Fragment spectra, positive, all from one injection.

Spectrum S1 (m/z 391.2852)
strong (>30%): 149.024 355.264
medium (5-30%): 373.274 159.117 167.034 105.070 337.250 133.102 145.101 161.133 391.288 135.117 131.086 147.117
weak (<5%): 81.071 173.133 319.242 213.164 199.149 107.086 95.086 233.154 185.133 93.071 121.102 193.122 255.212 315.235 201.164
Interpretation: Ion formula C24H39O4+; adduct and structure open. Retention 8.2 min.
Peaks:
81.071 C6H9+
105.070 C8H9+
131.086 C10H11+
133.102 C10H13+
135.117 C10H15+
145.101 C11H13+
147.117 C11H15+
149.024 C8H5O3+
159.117 C12H15+
161.133 C12H17+
167.034 C8H7O4+
173.133 C13H17+
319.242 C24H31+ (loss of H8O4)
355.264 C24H35O2+ (loss of 2 H2O)
373.274 C24H37O3+ (loss of H2O)
391.288 precursor

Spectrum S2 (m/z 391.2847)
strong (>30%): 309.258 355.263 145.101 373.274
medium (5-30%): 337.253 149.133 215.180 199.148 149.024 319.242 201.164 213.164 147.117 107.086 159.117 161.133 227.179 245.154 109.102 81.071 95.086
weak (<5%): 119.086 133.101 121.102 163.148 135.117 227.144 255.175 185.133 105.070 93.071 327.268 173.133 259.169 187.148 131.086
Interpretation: [M+H]+ of 12-Ketolithocholic acid (C24H38O4); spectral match. CC(CCC(=O)O)C1CCC2C3CCC4CC(O)CCC4(C)C3CC(=O)C12C. Retention 8.4 min.
Peaks:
81.071 C6H9+
93.071 C7H9+
95.086 C7H11+
105.070 C8H9+
107.086 C8H11+
109.102 C8H13+
119.086 C9H11+
121.102 C9H13+
131.086 C10H11+
133.101 C10H13+
135.117 C10H15+
145.101 C11H13+
147.117 C11H15+
149.133 C11H17+
159.117 C12H15+
161.133 C12H17+
163.148 C12H19+
173.133 C13H17+
185.133 C14H17+
187.148 C14H19+
199.148 C15H19+ (loss of C9H20O4)
201.164 C15H21+ (loss of C9H18O4)
213.164 C16H21+ (loss of C8H18O4)
215.180 C16H23+ (loss of C8H16O4)
227.179 C17H23+ (loss of C7H16O4)
245.154 C16H21O2+ (loss of C8H18O2)
259.169 C17H23O2+ (loss of C7H16O2)
309.258 C23H33+ (loss of CH6O4)
319.242 C24H31+ (loss of H8O4)
327.268 C23H35O+ (loss of CH2O2 + H2O)
337.253 C24H33O+ (loss of 3 H2O)
355.263 C24H35O2+ (loss of 2 H2O)
373.274 C24H37O3+ (loss of H2O)

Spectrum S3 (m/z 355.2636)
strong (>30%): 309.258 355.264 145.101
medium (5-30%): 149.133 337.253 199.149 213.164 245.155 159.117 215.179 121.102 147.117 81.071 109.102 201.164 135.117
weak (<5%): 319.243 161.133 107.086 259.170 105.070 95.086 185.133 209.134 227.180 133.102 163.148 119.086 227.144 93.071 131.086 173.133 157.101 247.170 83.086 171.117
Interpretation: Ion formula C24H35O2+; adduct and structure open. Possibly formed in the source. Retention 8.4 min.
Peaks:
81.071 C6H9+
95.086 C7H11+
105.070 C8H9+
107.086 C8H11+
109.102 C8H13+
121.102 C9H13+
135.117 C10H15+
145.101 C11H13+
147.117 C11H15+
149.133 C11H17+
159.117 C12H15+ (loss of C12H20O2)
161.133 C12H17+ (loss of C12H18O2)
185.133 C14H17+ (loss of C10H18O2)
199.149 C15H19+ (loss of C9H16O2)
201.164 C15H21+ (loss of C9H14O2)
209.134 C16H17+ (loss of C8H18O2)
213.164 C16H21+ (loss of C8H14O2)
215.179 C16H23+ (loss of C8H12O2)
245.155 C16H21O2+ (loss of C8H14)
259.170 C17H23O2+ (loss of C7H12)
309.258 C23H33+ (loss of CH2O2)
319.243 C24H31+ (loss of 2 H2O)
337.253 C24H33O+ (loss of H2O)
355.264 precursor

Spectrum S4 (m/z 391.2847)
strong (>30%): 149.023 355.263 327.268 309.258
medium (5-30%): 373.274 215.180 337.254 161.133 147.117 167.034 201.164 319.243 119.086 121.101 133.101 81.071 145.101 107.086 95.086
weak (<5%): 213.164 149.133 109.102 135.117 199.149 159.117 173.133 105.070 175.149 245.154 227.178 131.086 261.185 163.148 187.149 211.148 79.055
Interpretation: Level 3: C24H38O4 | [M+H]+ | 12-Ketolithocholic acid or isomer | CC12C(=O)CC3C(CCC4CC(O)CCC43C)C1CCC2C(C)CCC(=O)O. Retention 8.5 min.
Peaks:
81.071 C6H9+
95.086 C7H11+
105.070 C8H9+
107.086 C8H11+
109.102 C8H13+
119.086 C9H11+
121.101 C9H13+
133.101 C10H13+
145.101 C11H13+
147.117 C11H15+
149.023 C8H5O3+
149.133 C11H17+
159.117 C12H15+
161.133 C12H17+
163.148 C12H19+
167.034 C8H7O4+
173.133 C13H17+
199.149 C15H19+ (loss of C9H20O4)
201.164 C15H21+ (loss of C9H18O4)
213.164 C16H21+ (loss of C8H18O4)
215.180 C16H23+ (loss of C8H16O4)
245.154 C16H21O2+ (loss of C8H18O2)
261.185 C17H25O2+ (loss of C7H14O2)
309.258 C23H33+ (loss of CH6O4)
319.243 C24H31+ (loss of H8O4)
327.268 C23H35O+ (loss of CH2O2 + H2O)
337.254 C24H33O+ (loss of 3 H2O)
355.263 C24H35O2+ (loss of 2 H2O)
373.274 C24H37O3+ (loss of H2O)

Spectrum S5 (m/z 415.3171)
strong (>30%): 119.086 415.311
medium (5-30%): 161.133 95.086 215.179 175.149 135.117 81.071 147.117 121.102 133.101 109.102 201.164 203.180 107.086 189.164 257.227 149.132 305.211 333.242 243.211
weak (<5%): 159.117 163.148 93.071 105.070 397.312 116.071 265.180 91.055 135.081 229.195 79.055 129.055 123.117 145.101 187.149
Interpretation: Ion C22H43N2O5+; neutral C22H42N2O5, RDBE 3; structure open. Retention 8.8 min.
Peaks:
81.071 C6H9+
93.071 C7H9+
95.086 C7H11+
105.070 C8H9+
107.086 C8H11+
109.102 C8H13+
119.086 C9H11+
121.102 C9H13+
133.101 C10H13+
135.117 C10H15+
147.117 C11H15+
149.132 C11H17+
159.117 C12H15+
161.133 C12H17+
163.148 C12H19+
175.149 C13H19+
189.164 C14H21+
201.164 C15H21+
203.180 C15H23+
215.179 C16H23+
257.227 C19H29+ (loss of C3H14N2O5)
305.211 C19H29O3+ (loss of C3H14N2O2)
333.242 C21H33O3+ (loss of CH10N2O2)

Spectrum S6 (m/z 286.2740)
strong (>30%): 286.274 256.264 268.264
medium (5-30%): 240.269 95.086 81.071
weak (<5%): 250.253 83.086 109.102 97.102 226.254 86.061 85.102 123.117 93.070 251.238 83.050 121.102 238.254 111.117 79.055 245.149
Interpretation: Ion formula C17H36NO2+; adduct and structure open. Retention 9.0 min.
Peaks:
81.071 C6H9+
83.086 C6H11+
85.102 C6H13+
86.061 C4H8NO+
95.086 C7H11+ (loss of C10H25NO2)
97.102 C7H13+ (loss of C10H23NO2)
109.102 C8H13+ (loss of C9H23NO2)
123.117 C9H15+ (loss of C8H21NO2)
226.254 C15H32N+ (loss of C2H4O2)
240.269 C16H34N+ (loss of CH2O2)
250.253 C17H32N+ (loss of 2 H2O)
256.264 C16H34NO+ (loss of CH2O)
268.264 C17H34NO+ (loss of H2O)
286.274 precursor

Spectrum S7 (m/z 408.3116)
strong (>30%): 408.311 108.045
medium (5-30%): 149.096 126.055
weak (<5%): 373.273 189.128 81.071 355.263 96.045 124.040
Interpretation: Ion formula C24H42NO4+; adduct and structure open. Retention 9.2 min.
Peaks:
108.045 C6H6NO+
126.055 C6H8NO2+
149.096 C10H13O+
408.311 precursor

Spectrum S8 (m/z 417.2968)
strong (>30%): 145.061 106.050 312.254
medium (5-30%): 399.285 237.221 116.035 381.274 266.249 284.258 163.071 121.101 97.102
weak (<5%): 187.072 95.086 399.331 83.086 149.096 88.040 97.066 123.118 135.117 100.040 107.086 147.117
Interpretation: Ion C21H41N2O6+, likely [M+H]+ of C21H40N2O6; structure open. Retention 9.3 min.
Candidates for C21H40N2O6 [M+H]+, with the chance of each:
CCCCCCCCCCCCCC(O)CC(=O)NCC(=O)NC(CO)C(=O)O (in silico) 15%
CC(C)CCCCCCCCCCC(O)CC(=O)NCC(=O)NC(CO)C(=O)O (in silico) 6%
not listed 79%
Peaks:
95.086 C7H11+
97.102 C7H13+
106.050 C3H8NO3+
116.035 C4H6NO3+
121.101 C9H13+
145.061 C5H9N2O3+
163.071 C5H11N2O4+
187.072 C7H11N2O4+
237.221 C16H29O+ (loss of C5H12N2O5)
266.249 C17H32NO+ (loss of C4H9NO5)
284.258 C17H34NO2+ (loss of C4H7NO4)
312.254 C18H34NO3+ (loss of C3H7NO3)
399.285 C21H39N2O5+ (loss of H2O)

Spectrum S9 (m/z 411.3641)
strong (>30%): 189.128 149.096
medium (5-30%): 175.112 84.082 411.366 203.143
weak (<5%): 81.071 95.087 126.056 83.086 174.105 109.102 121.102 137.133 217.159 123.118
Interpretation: No annotation. Retention 9.5 min.

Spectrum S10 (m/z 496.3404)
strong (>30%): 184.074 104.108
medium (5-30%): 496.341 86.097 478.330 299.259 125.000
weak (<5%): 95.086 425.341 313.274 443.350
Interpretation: [M+H]+ of LPC 16:0, C24H50NO7P (rule-based lipid annotation). Retention 9.5 min.
Peaks:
86.097 C5H12N+
104.108 C5H14NO+
125.000 C2H6O4P+
184.074 C5H15NO4P+
299.259 C18H35O3+ (loss of C6H16NO4P)
478.330 C24H49NO6P+ (loss of H2O)
496.341 precursor

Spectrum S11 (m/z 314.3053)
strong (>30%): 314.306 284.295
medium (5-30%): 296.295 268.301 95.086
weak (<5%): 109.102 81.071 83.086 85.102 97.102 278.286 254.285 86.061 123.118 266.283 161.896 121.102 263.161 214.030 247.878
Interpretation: Ion formula C19H40NO2+; adduct and structure open. Retention 9.6 min.
Candidates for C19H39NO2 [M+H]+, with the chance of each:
2-amino-1-hydroxynonadecan-3-one, CCCCCCCCCCCCCCCCC(=O)C(N)CO 21%
not listed 79%
Peaks:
81.071 C6H9+
83.086 C6H11+
85.102 C6H13+
86.061 C4H8NO+
95.086 C7H11+
97.102 C7H13+
109.102 C8H13+
123.118 C9H15+ (loss of C10H25NO2)
254.285 C17H36N+ (loss of C2H4O2)
268.301 C18H38N+ (loss of CH2O2)
278.286 C19H36N+ (loss of 2 H2O)
284.295 C18H38NO+ (loss of CH2O)
296.295 C19H38NO+ (loss of H2O)
314.306 precursor

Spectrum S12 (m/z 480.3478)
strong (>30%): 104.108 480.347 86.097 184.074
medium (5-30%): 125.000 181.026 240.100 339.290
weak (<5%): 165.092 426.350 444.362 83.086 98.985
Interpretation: C24H50NO6P, seen as [M+H]+: LPC O-16:1. Retention 9.6 min.
Peaks:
86.097 C5H12N+
104.108 C5H14NO+
125.000 C2H6O4P+
165.092 C10H13O2+
181.026 C5H10O5P+
184.074 C5H15NO4P+
240.100 C8H19NO5P+
480.347 precursor

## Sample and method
Sample origin: Mus musculus
Acquired on: Q Exactive
Method: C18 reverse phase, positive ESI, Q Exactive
Material: feces
Health: healthy
Extract: methanol-water (4:1)
Study: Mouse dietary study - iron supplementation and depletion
